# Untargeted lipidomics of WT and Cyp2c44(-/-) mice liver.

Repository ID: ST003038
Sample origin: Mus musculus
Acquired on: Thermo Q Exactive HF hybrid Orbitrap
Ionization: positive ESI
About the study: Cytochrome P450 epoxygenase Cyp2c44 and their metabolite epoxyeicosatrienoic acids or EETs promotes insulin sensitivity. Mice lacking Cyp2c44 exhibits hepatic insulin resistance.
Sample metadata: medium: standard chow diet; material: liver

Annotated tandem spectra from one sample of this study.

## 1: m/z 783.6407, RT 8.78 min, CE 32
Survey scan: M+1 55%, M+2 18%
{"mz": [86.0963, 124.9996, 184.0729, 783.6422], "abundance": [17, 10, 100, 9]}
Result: [M+H]+ of SM 40:3;O2, C45H87N2O6P (rule-based lipid annotation).
Assigned peaks: 783.6422 precursor | 184.0729 C5H15NO4P+ | 124.9996 C2H6O4P+ | 86.0963 C5H12N+

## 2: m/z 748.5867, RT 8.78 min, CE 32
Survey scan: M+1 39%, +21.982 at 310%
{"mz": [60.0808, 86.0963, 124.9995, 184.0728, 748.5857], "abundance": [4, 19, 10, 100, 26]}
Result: Fragments are those of a phosphatidylcholine. Mass fits PC 33:0, C41H82NO8P, as [M+H]+.
Assigned peaks: 748.5857 precursor | 184.0728 C5H15NO4P+ | 124.9995 C2H6O4P+ | 86.0963 C5H12N+ | 60.0808 C3H10N+

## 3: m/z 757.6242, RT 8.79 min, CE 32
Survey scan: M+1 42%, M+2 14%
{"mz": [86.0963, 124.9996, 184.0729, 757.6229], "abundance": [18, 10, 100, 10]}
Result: SM 38:2;O2, C43H85N2O6P, [M+H]+; sphingomyelin by its class-specific fragments.
Assigned peaks: 757.6229 precursor | 184.0729 C5H15NO4P+ | 124.9996 C2H6O4P+ | 86.0963 C5H12N+

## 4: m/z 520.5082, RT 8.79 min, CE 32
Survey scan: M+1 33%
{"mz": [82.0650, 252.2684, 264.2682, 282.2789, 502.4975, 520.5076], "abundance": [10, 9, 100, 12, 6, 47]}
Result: Ion formula C34H66NO2+; adduct and structure open. Estimated probability 1.00.
Assigned peaks: 520.5076 precursor | 502.4975 C34H64NO+ (loss of H2O) | 282.2789 C18H36NO+ | 264.2682 C18H34N+ | 252.2684 C17H34N+ | 82.0650 C5H8N+

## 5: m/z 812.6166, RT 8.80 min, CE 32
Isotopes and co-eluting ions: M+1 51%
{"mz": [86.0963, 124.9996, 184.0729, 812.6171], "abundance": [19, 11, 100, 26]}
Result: PC 38:3, C46H86NO8P, [M+H]+; phosphatidylcholine by its class-specific fragments.
Assigned peaks: 812.6171 precursor | 184.0729 C5H15NO4P+ | 124.9996 C2H6O4P+ | 86.0963 C5H12N+

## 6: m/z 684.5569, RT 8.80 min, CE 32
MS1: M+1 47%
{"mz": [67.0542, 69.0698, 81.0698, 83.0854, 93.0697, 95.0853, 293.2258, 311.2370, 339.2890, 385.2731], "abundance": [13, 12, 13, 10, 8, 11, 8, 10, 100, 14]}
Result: Level 3: DG 18:1_22:6 | C43H70O5 | [M+NH4]+.
Assigned peaks: 385.2731 C25H37O3+ | 339.2890 C21H39O3+ | 311.2370 C22H31O+ | 293.2258 C22H29+ | 95.0853 C7H11+ | 93.0697 C7H9+ | 83.0854 C6H11+ | 81.0698 C6H9+ | 69.0698 C5H9+ | 67.0542 C5H7+

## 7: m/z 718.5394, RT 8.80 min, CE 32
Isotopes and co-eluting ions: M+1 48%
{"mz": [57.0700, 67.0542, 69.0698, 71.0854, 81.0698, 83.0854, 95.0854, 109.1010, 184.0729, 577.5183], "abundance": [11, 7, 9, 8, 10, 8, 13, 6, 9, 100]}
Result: Ion formula C39H77NO8P+; adduct and structure open. Estimated probability 1.00.
Assigned peaks: 577.5183 C37H69O4+ | 184.0729 C5H15NO4P+ | 109.1010 C8H13+ | 95.0854 C7H11+ | 83.0854 C6H11+ | 81.0698 C6H9+ | 71.0854 C5H11+ | 69.0698 C5H9+ | 67.0542 C5H7+ | 57.0700 C4H9+

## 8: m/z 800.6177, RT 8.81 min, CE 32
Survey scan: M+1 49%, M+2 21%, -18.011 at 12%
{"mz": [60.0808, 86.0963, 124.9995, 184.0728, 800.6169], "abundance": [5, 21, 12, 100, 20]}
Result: Ion formula C45H87NO8P+; adduct and structure open. Estimated probability 1.00.
Assigned peaks: 800.6169 precursor | 184.0728 C5H15NO4P+ | 124.9995 C2H6O4P+ | 86.0963 C5H12N+ | 60.0808 C3H10N+

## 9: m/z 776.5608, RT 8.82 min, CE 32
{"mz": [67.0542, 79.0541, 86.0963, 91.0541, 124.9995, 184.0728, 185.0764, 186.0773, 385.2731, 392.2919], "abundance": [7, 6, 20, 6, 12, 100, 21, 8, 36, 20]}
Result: Ion formula probably C45H79NO7P+.
Assigned peaks: 184.0728 C5H15NO4P+ | 124.9995 C2H6O4P+ | 91.0541 C7H7+ | 86.0963 C5H12N+ | 79.0541 C6H7+ | 67.0542 C5H7+

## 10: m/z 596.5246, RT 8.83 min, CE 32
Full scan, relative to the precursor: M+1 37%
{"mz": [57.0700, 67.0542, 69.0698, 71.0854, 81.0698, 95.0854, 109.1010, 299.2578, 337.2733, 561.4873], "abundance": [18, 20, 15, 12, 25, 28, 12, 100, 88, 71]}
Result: diacylglycerol; DG 15:0_18:2; C36H66O5; [M+NH4]+.
Assigned peaks: 561.4873 C36H65O4+ (loss of H2O + NH3) | 337.2733 C21H37O3+ | 299.2578 C18H35O3+ | 109.1010 C8H13+ | 95.0854 C7H11+ | 81.0698 C6H9+ | 71.0854 C5H11+ | 69.0698 C5H9+ | 67.0542 C5H7+ | 57.0700 C4H9+

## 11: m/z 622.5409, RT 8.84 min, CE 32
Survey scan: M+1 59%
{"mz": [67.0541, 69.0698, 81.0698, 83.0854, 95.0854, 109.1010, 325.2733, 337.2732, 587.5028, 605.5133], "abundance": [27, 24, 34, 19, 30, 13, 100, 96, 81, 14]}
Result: Lipid: DG 17:1_18:2 (C38H68O5, [M+NH4]+).
Assigned peaks: 605.5133 C38H69O5+ (loss of NH3) | 587.5028 C38H67O4+ (loss of H2O + NH3) | 337.2732 C21H37O3+ | 325.2733 C20H37O3+ | 109.1010 C8H13+ | 95.0854 C7H11+ | 83.0854 C6H11+ | 81.0698 C6H9+ | 69.0698 C5H9+ | 67.0541 C5H7+

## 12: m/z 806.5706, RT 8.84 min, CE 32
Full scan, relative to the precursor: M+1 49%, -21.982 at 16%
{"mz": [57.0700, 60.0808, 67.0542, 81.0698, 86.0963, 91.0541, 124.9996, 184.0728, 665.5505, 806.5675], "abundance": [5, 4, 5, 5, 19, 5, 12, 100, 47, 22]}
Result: Ion formula C46H81NO8P+; adduct and structure open. Class: Glycerophospholipids. Estimated probability 0.99.
Assigned peaks: 806.5675 precursor | 665.5505 C44H73O4+ | 184.0728 C5H15NO4P+ | 124.9996 C2H6O4P+ | 91.0541 C7H7+ | 86.0963 C5H12N+ | 81.0698 C6H9+ | 67.0542 C5H7+ | 60.0808 C3H10N+ | 57.0700 C4H9+

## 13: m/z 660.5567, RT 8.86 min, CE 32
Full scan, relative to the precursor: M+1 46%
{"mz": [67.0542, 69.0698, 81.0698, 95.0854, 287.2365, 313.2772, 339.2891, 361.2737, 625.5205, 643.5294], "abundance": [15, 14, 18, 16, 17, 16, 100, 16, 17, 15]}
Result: [M+NH4]+ of DG 18:1_20:4, C41H70O5 (rule-based lipid annotation).
Assigned peaks: 643.5294 C41H71O5+ (loss of NH3) | 625.5205 C41H69O4+ (loss of H2O + NH3) | 361.2737 C23H37O3+ | 339.2891 C21H39O3+ | 313.2772 C22H35N+• | 287.2365 C20H31O+ | 95.0854 C7H11+ | 81.0698 C6H9+ | 69.0698 C5H9+ | 67.0542 C5H7+

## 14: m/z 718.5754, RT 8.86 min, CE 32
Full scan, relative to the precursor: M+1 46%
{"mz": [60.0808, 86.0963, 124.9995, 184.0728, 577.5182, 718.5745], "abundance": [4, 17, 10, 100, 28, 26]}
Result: Level 3: PC O-32:1 | C40H80NO7P | [M+H]+. Only the total of carbons and double bonds is known.
Assigned peaks: 718.5745 precursor | 577.5182 C37H69O4+ | 184.0728 C5H15NO4P+ | 124.9995 C2H6O4P+ | 86.0963 C5H12N+ | 60.0808 C3H10N+

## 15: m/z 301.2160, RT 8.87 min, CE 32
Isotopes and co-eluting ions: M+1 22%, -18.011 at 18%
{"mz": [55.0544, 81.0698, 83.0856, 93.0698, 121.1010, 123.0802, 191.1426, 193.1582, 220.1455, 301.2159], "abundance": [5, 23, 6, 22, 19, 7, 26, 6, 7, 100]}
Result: Ion formula C20H29O2+; adduct and structure open. Estimated probability 0.99.
Assigned peaks: 301.2159 precursor | 220.1455 C14H20O2+• | 193.1582 C13H21O+ | 191.1426 C13H19O+ | 93.0698 C7H9+ | 83.0856 C6H11+ | 81.0698 C6H9+ | 55.0544 C4H7+

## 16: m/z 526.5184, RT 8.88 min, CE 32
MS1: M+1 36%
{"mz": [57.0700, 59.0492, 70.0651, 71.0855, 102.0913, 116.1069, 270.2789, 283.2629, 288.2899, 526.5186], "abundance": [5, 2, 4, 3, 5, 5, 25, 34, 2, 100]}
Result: Ion formula C33H68NO3+; adduct and structure open. Estimated probability 0.98.
Assigned peaks: 526.5186 precursor | 288.2899 C17H38NO2+ | 283.2629 C18H35O2+ | 270.2789 C17H36NO+ | 71.0855 C5H11+ | 59.0492 C3H7O+ | 57.0700 C4H9+

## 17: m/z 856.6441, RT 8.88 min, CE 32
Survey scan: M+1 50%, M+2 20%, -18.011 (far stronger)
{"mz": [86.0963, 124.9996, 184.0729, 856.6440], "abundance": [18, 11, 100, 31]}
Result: No confident match or formula.

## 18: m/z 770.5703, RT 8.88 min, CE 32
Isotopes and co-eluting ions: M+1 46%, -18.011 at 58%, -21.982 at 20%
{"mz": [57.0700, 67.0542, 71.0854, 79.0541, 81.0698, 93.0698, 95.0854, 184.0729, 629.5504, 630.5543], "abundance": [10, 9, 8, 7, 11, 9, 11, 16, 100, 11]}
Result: Ion formula C43H81NO8P+; adduct and structure open. Class: Glycerophospholipids. Estimated probability 1.00.
Assigned peaks: 629.5504 C41H73O4+ | 184.0729 C5H15NO4P+ | 95.0854 C7H11+ | 93.0698 C7H9+ | 81.0698 C6H9+ | 79.0541 C6H7+ | 71.0854 C5H11+ | 67.0542 C5H7+ | 57.0700 C4H9+

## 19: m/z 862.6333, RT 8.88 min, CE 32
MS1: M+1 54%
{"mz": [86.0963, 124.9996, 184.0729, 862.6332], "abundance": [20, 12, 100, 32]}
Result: Lipid: PC 42:6 (C50H88NO8P, [M+H]+).
Assigned peaks: 862.6332 precursor | 184.0729 C5H15NO4P+ | 124.9996 C2H6O4P+ | 86.0963 C5H12N+

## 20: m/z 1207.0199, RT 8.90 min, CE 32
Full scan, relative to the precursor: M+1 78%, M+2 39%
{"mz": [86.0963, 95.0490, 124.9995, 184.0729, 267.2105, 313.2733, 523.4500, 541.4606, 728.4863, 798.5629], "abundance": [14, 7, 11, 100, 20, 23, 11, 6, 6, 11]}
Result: No annotation.

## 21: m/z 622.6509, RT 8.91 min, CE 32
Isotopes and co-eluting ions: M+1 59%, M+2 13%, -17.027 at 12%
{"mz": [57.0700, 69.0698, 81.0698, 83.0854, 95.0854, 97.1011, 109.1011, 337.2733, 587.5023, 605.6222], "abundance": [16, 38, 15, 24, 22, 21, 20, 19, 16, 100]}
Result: Ion formula probably C41H84NO2+. Estimated probability 0.53.
Assigned peaks: 605.6222 C41H81O2+ (loss of NH3) | 109.1011 C8H13+ | 97.1011 C7H13+ | 95.0854 C7H11+ | 83.0854 C6H11+ | 81.0698 C6H9+ | 69.0698 C5H9+ | 57.0700 C4H9+

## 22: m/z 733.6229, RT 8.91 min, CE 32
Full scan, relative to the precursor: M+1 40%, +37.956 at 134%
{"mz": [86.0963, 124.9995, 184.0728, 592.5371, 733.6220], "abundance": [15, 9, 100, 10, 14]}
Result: Fragments are those of a sphingomyelin. Mass fits SM 36:0;O2, C41H85N2O6P, as [M+H]+. Only the total of carbons and double bonds is known.
Assigned peaks: 733.6220 precursor | 184.0728 C5H15NO4P+ | 124.9995 C2H6O4P+ | 86.0963 C5H12N+

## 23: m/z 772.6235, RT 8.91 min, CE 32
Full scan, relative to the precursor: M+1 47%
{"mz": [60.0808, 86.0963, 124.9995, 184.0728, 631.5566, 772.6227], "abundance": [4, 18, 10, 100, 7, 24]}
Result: Lipid: PC O-36:2 (C44H86NO7P, [M+H]+).
Assigned peaks: 772.6227 precursor | 184.0728 C5H15NO4P+ | 124.9995 C2H6O4P+ | 86.0963 C5H12N+ | 60.0808 C3H10N+

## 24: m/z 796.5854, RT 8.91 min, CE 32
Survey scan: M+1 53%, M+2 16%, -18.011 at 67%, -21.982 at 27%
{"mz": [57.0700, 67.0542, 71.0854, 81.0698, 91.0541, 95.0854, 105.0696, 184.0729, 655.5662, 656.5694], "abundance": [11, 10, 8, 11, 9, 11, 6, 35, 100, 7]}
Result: Ion formula C45H83NO8P+; adduct and structure open. Estimated probability 1.00.
Assigned peaks: 655.5662 C43H75O4+ | 184.0729 C5H15NO4P+ | 105.0696 C8H9+ | 95.0854 C7H11+ | 91.0541 C7H7+ | 81.0698 C6H9+ | 71.0854 C5H11+ | 67.0542 C5H7+ | 57.0700 C4H9+

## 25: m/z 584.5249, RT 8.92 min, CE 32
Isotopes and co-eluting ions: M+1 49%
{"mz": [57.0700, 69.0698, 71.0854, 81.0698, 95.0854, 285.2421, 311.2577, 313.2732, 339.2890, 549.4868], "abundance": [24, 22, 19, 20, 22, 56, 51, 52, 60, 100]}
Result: diacylglycerol; DG 32:1; C35H66O5; [M+NH4]+.
Assigned peaks: 549.4868 C35H65O4+ (loss of H2O + NH3) | 339.2890 C21H39O3+ | 313.2732 C19H37O3+ | 311.2577 C19H35O3+ | 285.2421 C17H33O3+ | 95.0854 C7H11+ | 81.0698 C6H9+ | 71.0854 C5H11+ | 69.0698 C5H9+ | 57.0700 C4H9+

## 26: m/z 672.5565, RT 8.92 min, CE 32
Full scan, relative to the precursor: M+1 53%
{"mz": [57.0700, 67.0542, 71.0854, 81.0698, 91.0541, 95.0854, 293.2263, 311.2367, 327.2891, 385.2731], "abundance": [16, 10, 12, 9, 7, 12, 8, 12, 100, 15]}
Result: diacylglycerol; DG 17:0_22:6; C42H70O5; [M+NH4]+.
Assigned peaks: 385.2731 C25H37O3+ | 327.2891 C20H39O3+ | 311.2367 C22H31O+ | 293.2263 C22H29+ | 95.0854 C7H11+ | 91.0541 C7H7+ | 81.0698 C6H9+ | 71.0854 C5H11+ | 67.0542 C5H7+ | 57.0700 C4H9+

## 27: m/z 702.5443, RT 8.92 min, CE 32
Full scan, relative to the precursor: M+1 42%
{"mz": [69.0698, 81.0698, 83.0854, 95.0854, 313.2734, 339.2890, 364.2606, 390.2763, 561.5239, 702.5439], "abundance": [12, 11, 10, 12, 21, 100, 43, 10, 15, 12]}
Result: C39H77NO7P+; most likely C39H76NO7P as [M+H]+. No structure assigned. Estimated probability 0.96.
Assigned peaks: 702.5439 precursor | 561.5239 C37H69O3+ | 390.2763 C20H41NO4P+ | 339.2890 C21H39O3+ | 313.2734 C19H37O3+ | 95.0854 C7H11+ | 83.0854 C6H11+ | 81.0698 C6H9+ | 69.0698 C5H9+

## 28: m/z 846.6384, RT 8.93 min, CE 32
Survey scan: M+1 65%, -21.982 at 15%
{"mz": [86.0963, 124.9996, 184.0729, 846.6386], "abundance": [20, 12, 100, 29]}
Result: ether phosphatidylcholine; PC O-42:7; C50H88NO7P; [M+H]+.
Assigned peaks: 846.6386 precursor | 184.0729 C5H15NO4P+ | 124.9996 C2H6O4P+ | 86.0963 C5H12N+

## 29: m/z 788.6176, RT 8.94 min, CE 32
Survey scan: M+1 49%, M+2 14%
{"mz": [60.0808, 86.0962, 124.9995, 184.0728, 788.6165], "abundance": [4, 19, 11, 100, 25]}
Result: [M+H]+ of PC 36:1, C44H86NO8P (rule-based lipid annotation).
Assigned peaks: 788.6165 precursor | 184.0728 C5H15NO4P+ | 124.9995 C2H6O4P+ | 86.0962 C5H12N+ | 60.0808 C3H10N+

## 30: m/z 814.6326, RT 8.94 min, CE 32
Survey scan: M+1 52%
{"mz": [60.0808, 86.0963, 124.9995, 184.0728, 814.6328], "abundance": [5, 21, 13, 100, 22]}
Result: Fragments are those of a phosphatidylcholine. Mass fits PC 38:2, C46H88NO8P, as [M+H]+.
Assigned peaks: 814.6328 precursor | 184.0728 C5H15NO4P+ | 124.9995 C2H6O4P+ | 86.0963 C5H12N+ | 60.0808 C3H10N+

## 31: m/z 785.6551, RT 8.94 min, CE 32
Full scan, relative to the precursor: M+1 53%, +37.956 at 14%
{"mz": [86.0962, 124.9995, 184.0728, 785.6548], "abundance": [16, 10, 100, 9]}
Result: SM 40:2;O2, C45H89N2O6P, [M+H]+; sphingomyelin by its class-specific fragments.
Assigned peaks: 785.6548 precursor | 184.0728 C5H15NO4P+ | 124.9995 C2H6O4P+ | 86.0962 C5H12N+

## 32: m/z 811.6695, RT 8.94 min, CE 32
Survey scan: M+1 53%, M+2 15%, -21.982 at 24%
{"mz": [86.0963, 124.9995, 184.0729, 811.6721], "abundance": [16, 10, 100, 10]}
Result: SM 42:3;O2, C47H91N2O6P, [M+H]+; sphingomyelin by its class-specific fragments.
Assigned peaks: 811.6721 precursor | 184.0729 C5H15NO4P+ | 124.9995 C2H6O4P+ | 86.0963 C5H12N+

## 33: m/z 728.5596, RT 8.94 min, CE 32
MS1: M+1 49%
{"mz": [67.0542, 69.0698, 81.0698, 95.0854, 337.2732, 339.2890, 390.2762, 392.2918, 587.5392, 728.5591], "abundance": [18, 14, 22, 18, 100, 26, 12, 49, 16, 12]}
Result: C41H79NO7P+; most likely C41H78NO7P as [M+H]+. No structure assigned. Estimated probability 0.98.
Assigned peaks: 728.5591 precursor | 587.5392 C39H71O3+ | 339.2890 C21H39O3+ | 337.2732 C21H37O3+ | 95.0854 C7H11+ | 81.0698 C6H9+ | 69.0698 C5H9+ | 67.0542 C5H7+

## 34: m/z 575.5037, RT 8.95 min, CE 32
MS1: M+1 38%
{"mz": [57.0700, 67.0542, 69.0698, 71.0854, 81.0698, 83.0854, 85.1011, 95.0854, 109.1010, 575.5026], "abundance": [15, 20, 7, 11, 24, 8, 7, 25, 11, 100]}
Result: Ion formula C37H67O4+; adduct and structure open. Class: Glycerolipids. Estimated probability 1.00.
Assigned peaks: 575.5026 precursor | 109.1010 C8H13+ | 95.0854 C7H11+ | 85.1011 C6H13+ | 83.0854 C6H11+ | 81.0698 C6H9+ | 71.0854 C5H11+ | 69.0698 C5H9+ | 67.0542 C5H7+ | 57.0700 C4H9+

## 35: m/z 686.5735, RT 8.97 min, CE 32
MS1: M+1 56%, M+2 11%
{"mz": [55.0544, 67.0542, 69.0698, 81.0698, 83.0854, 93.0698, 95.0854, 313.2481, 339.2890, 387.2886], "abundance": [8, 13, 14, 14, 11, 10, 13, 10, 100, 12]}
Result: diacylglycerol; DG 18:1_22:5; C43H72O5; [M+NH4]+. Chain lengths come from the fragments; sn-positions and double-bond positions are open.
Assigned peaks: 387.2886 C25H39O3+ | 339.2890 C21H39O3+ | 95.0854 C7H11+ | 93.0698 C7H9+ | 83.0854 C6H11+ | 81.0698 C6H9+ | 69.0698 C5H9+ | 67.0542 C5H7+ | 55.0544 C4H7+

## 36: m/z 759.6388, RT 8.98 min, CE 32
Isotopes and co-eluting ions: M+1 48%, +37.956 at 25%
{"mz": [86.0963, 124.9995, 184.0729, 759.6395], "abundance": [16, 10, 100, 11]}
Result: Lipid: SM 38:1;O2 (C43H87N2O6P, [M+H]+).
Assigned peaks: 759.6395 precursor | 184.0729 C5H15NO4P+ | 124.9995 C2H6O4P+ | 86.0963 C5H12N+

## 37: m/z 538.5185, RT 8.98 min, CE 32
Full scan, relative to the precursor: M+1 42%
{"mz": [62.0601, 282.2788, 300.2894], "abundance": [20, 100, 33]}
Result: C34H68NO3+; most likely C34H67NO3 as [M+H]+. No structure assigned. Estimated probability 0.95.
Ranked candidates for C34H67NO3 [M+H]+: 2-(hexadecanoylamino)ethyl hexadecanoate, CCCCCCCCCCCCCCCC(=O)NCCOC(=O)CCCCCCCCCCCCCCC, p=0.28 | N-hexadecanoyl-N-(2-hydroxyethyl)hexadecanamide, CCCCCCCCCCCCCCCC(=O)N(CCO)C(=O)CCCCCCCCCCCCCCC, p=0.18 | 2-(2-heptylnonanoylamino)ethyl 2-hexyldecanoate, CCCCCCCCC(CCCCCC)C(=O)OCCNC(=O)C(CCCCCCC)CCCCCCC, p=0.04 | other, p=0.50
Assigned peaks: 300.2894 C18H38NO2+ | 282.2788 C18H36NO+ | 62.0601 C2H8NO+

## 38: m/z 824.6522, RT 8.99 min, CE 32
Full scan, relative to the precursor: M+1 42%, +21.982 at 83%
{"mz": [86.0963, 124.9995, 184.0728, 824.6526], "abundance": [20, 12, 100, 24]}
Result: ether phosphatidylcholine; PC O-40:4; C48H90NO7P; [M+H]+.
Assigned peaks: 824.6526 precursor | 184.0728 C5H15NO4P+ | 124.9995 C2H6O4P+ | 86.0963 C5H12N+
